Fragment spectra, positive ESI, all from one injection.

{"Id": 1, "ParentMz": 540.3684, "Z": "1+", "peak_mz": [105.068, 120.081, 133.102, 166.085, 213.164, 217.155, 229.161, 239.174, 248.128, 297.223, 321.259, 339.268, 504.348, 505.349, 506.350, 522.360, 523.362, 540.372], "rel_int": [5, 20, 6, 47, 6, 6, 11, 5, 8, 5, 8, 14, 100, 30, 9, 31, 14, 5], "ion": ["", "C8H10N+", "C10H13+", "", "C16H21+", "", "", "", "C14H18NO3+", "C21H29O+", "C24H33+", "C24H35O+", "C33H46NO3+ loss of 2 H2O", "", "", "C33H48NO4+ loss of H2O", "", "C33H50NO5+ precursor"]}
Assignment: [M+H]+ of C33H49NO5: Phe-DCA, CC(CCC(=O)NC(Cc1ccccc1)C(=O)O)C1CCC2C3CCC4CC(O)CCC4(C)C3CC(O)C12C, or an isomer much like it. Class: Steroids and steroid derivatives. Estimated probability 0.92. Retention 473 s.

{"Id": 2, "ParentMz": 802.6190, "Z": "1+", "peak_mz": [195.138, 221.154, 243.209, 247.167, 321.256, 339.268, 357.279, 358.281, 359.285, 375.289, 376.293, 393.302, 410.327, 411.330, 412.330, 415.280, 785.591, 786.593], "rel_int": [3, 4, 4, 3, 5, 8, 100, 30, 5, 15, 4, 3, 45, 13, 3, 12, 22, 12], "ion": ["", "", "", "", "", "C24H35O+", "C24H37O2+", "", "", "C24H39O3+", "", "", "C24H44NO4+", "", "", "", "C48H81O8+ loss of NH3", ""]}
Assignment: Ion formula C48H84NO8+; adduct and structure open. This ion alone may not settle the call. Estimated probability 0.93. Retention 455 s.

{"Id": 3, "ParentMz": 622.4445, "Z": "1+", "peak_mz": [95.085, 269.935, 289.941, 331.961, 333.948, 351.965, 391.976, 394.968, 413.975, 455.986, 475.994, 477.990, 481.423, 482.427, 540.006, 541.012, 558.022, 622.445], "rel_int": [11, 12, 13, 17, 16, 11, 15, 12, 13, 16, 30, 34, 100, 35, 52, 13, 25, 12], "ion": ["C7H11+", "", "", "", "", "", "", "", "", "", "", "", "", "", "", "", "", "C32H65NO8P+ precursor"]}
Assignment: Fragments are those of a phosphatidylethanolamine. Mass fits PE 27:0, C32H64NO8P, as [M+H]+. Only the total of carbons and double bonds is known. Retention 684 s.

{"Id": 4, "ParentMz": 648.4600, "Z": "1+", "peak_mz": [95.084, 109.101, 121.102, 135.117, 149.133, 191.183, 237.227, 240.227, 268.265, 280.264, 311.259, 505.425, 507.442, 508.444, 509.445, 648.461], "rel_int": [3, 3, 4, 3, 3, 3, 4, 2, 4, 3, 4, 3, 100, 28, 8, 17], "ion": ["", "", "", "", "", "", "", "", "C17H34NO+", "", "C19H35O3+", "", "C32H59O4+", "", "", "C34H67NO8P+ precursor"]}
Assignment: phosphatidylethanolamine; PE 29:1; C34H66NO8P; [M+H]+. Only the total of carbons and double bonds is known. Retention 698 s.

{"Id": 5, "ParentMz": 650.4753, "Z": "1+", "peak_mz": [95.086, 109.101, 123.116, 137.134, 193.195, 211.206, 254.249, 268.263, 299.256, 507.436, 509.457, 510.458, 511.460, 512.469, 523.468, 524.482, 650.476], "rel_int": [3, 5, 3, 3, 3, 2, 4, 3, 3, 4, 100, 44, 6, 3, 3, 2, 17], "ion": ["", "C8H13+", "", "", "", "", "", "", "", "", "C32H61O4+", "", "", "", "", "", "C34H69NO8P+ precursor"]}
Assignment: Level 3: PE 29:0 | C34H68NO8P | [M+H]+. Sum composition; the individual chains are not resolved. Retention 745 s.

{"Id": 6, "ParentMz": 454.2933, "Z": "1+", "peak_mz": [99.007, 101.022, 134.974, 180.979, 198.991, 216.062, 239.236, 282.280, 283.282, 311.117, 313.274, 314.277, 315.281, 393.241, 423.241, 436.282, 437.282, 454.291], "rel_int": [5, 3, 3, 18, 20, 5, 3, 11, 4, 11, 100, 14, 4, 7, 5, 15, 6, 15], "ion": ["", "", "", "", "", "", "", "C18H36NO+", "", "", "C19H37O3+", "", "", "C19H38O6P+ loss of C2H7NO", "", "C21H43NO6P+ loss of H2O", "", "C21H45NO7P+ precursor"]}
Assignment: Lipid: LPE 16:0 (C21H44NO7P, [M+H]+). Retention 481 s.

{"Id": 7, "ParentMz": 269.1652, "Z": "1+", "peak_mz": [120.081, 148.076, 149.078, 209.083, 210.089, 237.137, 253.134, 254.142, 255.141, 269.165], "rel_int": [3, 56, 6, 2, 2, 4, 3, 2, 3, 100], "ion": ["C8H10N+ from *c1ccc(N(C)C)cc1", "C9H10NO+ from *C(=O)c1ccc(N(C)C)cc1", "", "", "", "", "C16H17N2O+ loss of CH4", "", "", "C17H21N2O+ precursor"]}
Assignment: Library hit: Michler`s ketone; C17H20N2O; [M+H]+; CN(C)c1ccc(C(=O)c2ccc(N(C)C)cc2)cc1. (Benzenoids > Benzene and substituted derivatives). Retention 442 s.

{"Id": 8, "ParentMz": 466.2935, "Z": "1+", "peak_mz": [135.116, 294.279, 325.274, 326.277, 327.280, 405.240, 448.282, 466.293], "rel_int": [2, 4, 100, 21, 3, 2, 5, 11], "ion": ["", "C19H36NO+", "C20H37O3+", "", "", "", "C22H43NO6P+ loss of H2O", "C22H45NO7P+ precursor"]}
Assignment: lysophosphatidylethanolamine; LPE 17:1; C22H44NO7P; [M+H]+. Double-bond position and branching are not determined. Retention 469 s.

{"Id": 9, "ParentMz": 738.5280, "Z": "1+", "peak_mz": [95.084, 97.100, 109.102, 111.116, 121.100, 123.116, 135.117, 153.127, 198.975, 207.210, 233.226, 251.236, 299.257, 325.275, 547.471, 549.488, 550.492, 551.495], "rel_int": [2, 2, 2, 2, 3, 3, 3, 2, 3, 2, 2, 6, 6, 4, 3, 100, 55, 10], "ion": ["", "", "", "", "", "", "", "", "", "", "", "", "C18H35O3+", "C20H37O3+", "", "C35H65O4+", "", ""]}
Assignment: [M+NH4]+ of PG 32:1, C38H73O10P (rule-based lipid annotation). Retention 739 s.

{"Id": 10, "ParentMz": 785.5936, "Z": "1+", "peak_mz": [195.138, 215.180, 221.154, 243.210, 247.169, 275.202, 321.258, 339.268, 357.280, 358.283, 359.286, 375.290, 376.293, 393.299, 767.581, 785.593], "rel_int": [3, 4, 3, 3, 3, 2, 2, 6, 100, 34, 4, 23, 6, 3, 3, 20], "ion": ["", "", "", "", "", "", "", "C24H35O+", "C24H37O2+", "", "", "C24H39O3+", "", "", "", "C48H81O8+ precursor"]}
Assignment: Ion formula C48H81O8+; adduct and structure open. Class: Steroids and steroid derivatives. Estimated probability 1.00. Retention 452 s.

{"Id": 11, "ParentMz": 390.3005, "Z": "1+", "peak_mz": [103.055, 120.081, 121.084, 131.049, 149.061, 166.086, 167.089, 344.292, 372.290, 390.298], "rel_int": [4, 100, 7, 4, 3, 95, 5, 4, 2, 18], "ion": ["C8H7+", "C8H10N+", "", "C9H7O+", "C9H9O2+", "C9H12NO2+", "", "", "", "C24H40NO3+ precursor"]}
Assignment: Level 2: Phe-C15:0 | C24H39NO3 | [M+H]+ | c1(CC(NC(=O)CCCCCCCCCCCCCC)C(=O)O)ccccc1 Chain isomers are possible. Retention 598 s.

{"Id": 12, "ParentMz": 369.3481, "Z": "1+", "peak_mz": [128.107, 129.110, 145.134, 146.137, 310.309, 311.313, 327.337, 328.339, 351.334, 369.348], "rel_int": [14, 1, 30, 2, 3, 1, 3, 1, 1, 100], "ion": ["C7H14NO+", "", "C7H17N2O+", "", "C20H40NO+ loss of C2H5NO", "", "C20H43N2O+ loss of C2H2O", "", "", "C22H45N2O2+ precursor"]}
Assignment: Ion formula C22H45N2O2+; adduct and structure open. Class: Carboximidic acids and derivatives. Estimated probability 1.00. Retention 539 s.

{"Id": 13, "ParentMz": 480.3092, "Z": "1+", "peak_mz": [104.108, 125.000, 135.116, 155.010, 166.063, 184.074, 216.060, 265.250, 308.296, 309.297, 339.289, 340.292, 341.298, 419.254, 420.250, 462.297, 463.299, 480.307], "rel_int": [30, 16, 4, 4, 5, 38, 10, 5, 18, 4, 100, 30, 7, 6, 4, 27, 10, 49], "ion": ["C5H14NO+", "C2H6O4P+", "C10H15+", "", "C5H13NO3P+", "C5H15NO4P+", "", "", "C20H38NO+", "", "C21H39O3+", "", "", "C21H40O6P+ loss of C2H7NO", "", "C23H45NO6P+ loss of H2O", "", "C23H47NO7P+ precursor"]}
Assignment: Ion formula C23H47NO7P+; adduct and structure open. Class: Glycerophospholipids. Estimated probability 1.00. Retention 495 s.

{"Id": 14, "ParentMz": 383.3635, "Z": "1+", "peak_mz": [103.121, 128.107, 129.109, 145.134, 146.136, 150.059, 159.148, 239.233, 324.327, 325.333, 341.355, 365.351, 383.364], "rel_int": [1, 19, 2, 33, 4, 1, 2, 2, 3, 1, 3, 2, 100], "ion": ["", "C7H14NO+", "", "C7H17N2O+", "", "", "", "", "C21H42NO+ loss of C2H5NO", "", "", "", "C23H47N2O2+ precursor"]}
Assignment: Ion C23H47N2O2+, likely [M+H]+ of C23H46N2O2; structure open. Estimated probability 0.95. Retention 570 s.
Structure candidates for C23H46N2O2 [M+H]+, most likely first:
- CCCCCCCCCCCCCCCC(=O)NCCCCCNC(C)=O (in silico) 0.19
- not listed 0.81

{"Id": 15, "ParentMz": 372.2456, "Z": "1+", "peak_mz": [251.155, 328.194, 356.213, 357.218, 357.279, 358.221, 360.183, 372.246], "rel_int": [2, 1, 30, 10, 1, 1, 1, 100], "ion": ["C17H19N2+", "", "C24H26N3+ loss of CH4", "", "", "", "", "C25H30N3+ precursor"]}
Assignment: Putatively Gentian violet cation (C25H30N3, [M]+): CN(C)c1ccc(C(=C2C=CC(=[N+](C)C)C=C2)c2ccc(N(C)C)cc2)cc1. Compound class: Benzene and substituted derivatives. Retention 464 s.

{"Id": 16, "ParentMz": 724.5104, "Z": "1+", "peak_mz": [109.101, 111.119, 123.119, 137.133, 184.073, 198.975, 219.212, 237.221, 238.225, 299.258, 311.257, 533.454, 534.459, 535.473, 536.475, 537.480], "rel_int": [2, 2, 3, 3, 4, 2, 3, 7, 2, 6, 6, 16, 8, 100, 37, 9], "ion": ["", "", "", "", "", "", "", "C16H29O+", "", "C18H35O3+", "C19H35O3+", "C34H61O4+", "", "C34H63O4+", "", ""]}
Assignment: phosphatidylglycerol (or its isomer BMP); PG 31:1; C37H71O10P; [M+NH4]+. Only the total of carbons and double bonds is known. Retention 704 s.

{"Id": 17, "ParentMz": 698.4958, "Z": "1+", "peak_mz": [109.100, 137.132, 211.207, 285.242, 299.257, 507.440, 508.444, 509.458, 510.460, 511.463], "rel_int": [2, 2, 4, 4, 5, 11, 4, 100, 34, 6], "ion": ["", "", "", "", "C18H35O3+", "C32H59O4+", "", "C32H61O4+", "", ""]}
Assignment: Fragments are those of a phosphatidylglycerol (or its isomer BMP). Mass fits PG 29:0, C35H69O10P, as [M+NH4]+. Only the total of carbons and double bonds is known. Retention 702 s.

{"Id": 18, "ParentMz": 506.3830, "Z": "1+", "peak_mz": [132.102, 133.103, 157.103, 159.115, 173.132, 184.075, 211.145, 215.182, 241.195, 297.220, 321.255, 339.267, 470.362, 471.366, 472.369, 488.372, 489.379, 506.376], "rel_int": [14, 9, 6, 7, 9, 7, 6, 9, 5, 5, 9, 18, 100, 44, 11, 24, 13, 12], "ion": ["C6H14NO2+", "", "", "", "", "C12H10NO+", "", "", "C18H25+", "", "", "", "C30H48NO3+ loss of 2 H2O", "", "", "C30H50NO4+ loss of H2O", "C30H51NO4+•", ""]}
Assignment: Ion C30H52NO5+, likely [M+H]+ of C30H51NO5; structure open. Class: Steroids and steroid derivatives. Estimated probability 0.98. Retention 469 s.
Structure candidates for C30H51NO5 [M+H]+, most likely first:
- leucinodeoxycholic acid, CC(C)CC(NC(=O)CCC(C)C1CCC2C3CCC4CC(O)CCC4(C)C3CC(O)C12C)C(=O)O 0.43
- Ile-DCA, CCC(C)C(NC(=O)CCC(C)C1CCC2C3CCC4CC(O)CCC4(C)C3CC(O)C12C)C(=O)O 0.07
- not listed 0.50

{"Id": 19, "ParentMz": 681.4706, "Z": "1+", "peak_mz": [95.085, 98.106, 109.103, 111.116, 123.117, 137.133, 211.206, 285.241, 299.258, 341.266, 495.441, 496.444, 507.445, 508.454, 509.456, 510.460, 511.465, 551.505], "rel_int": [7, 4, 9, 5, 6, 5, 4, 6, 7, 4, 100, 20, 4, 3, 38, 16, 5, 4], "ion": ["C7H11+", "", "", "", "C9H15+", "C10H17+", "C14H27O+", "", "C18H35O3+", "", "C31H59O4+", "", "", "", "C32H61O4+", "", "", ""]}
Assignment: Ion formula probably C35H70O10P+. Retention 703 s.

{"Id": 20, "ParentMz": 636.4603, "Z": "1+", "peak_mz": [97.101, 109.101, 268.264, 271.225, 299.258, 495.442, 496.444, 497.445, 523.483, 636.458], "rel_int": [3, 4, 5, 2, 4, 100, 30, 4, 2, 21], "ion": ["", "", "C17H34NO+", "", "", "C31H59O4+", "", "", "", "C33H67NO8P+ precursor"]}
Assignment: PE 28:0, C33H66NO8P, [M+H]+; phosphatidylethanolamine by its class-specific fragments. Retention 705 s.

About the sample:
Organism: Stenotrophomonas
Instrument: maXis 4G
Study design: A small example dataset for GNPS molecular networking combining metabolite extracts from diseased human lung tissue and from microbial isolates. It focuses on visualizing quinolone metabolites. No controlled intervention is designed.
Material: microbial isolate extract
Title: Subset of metabolome from diseased human lung for protocol example
Keywords: diseased human lung metabolome
Repository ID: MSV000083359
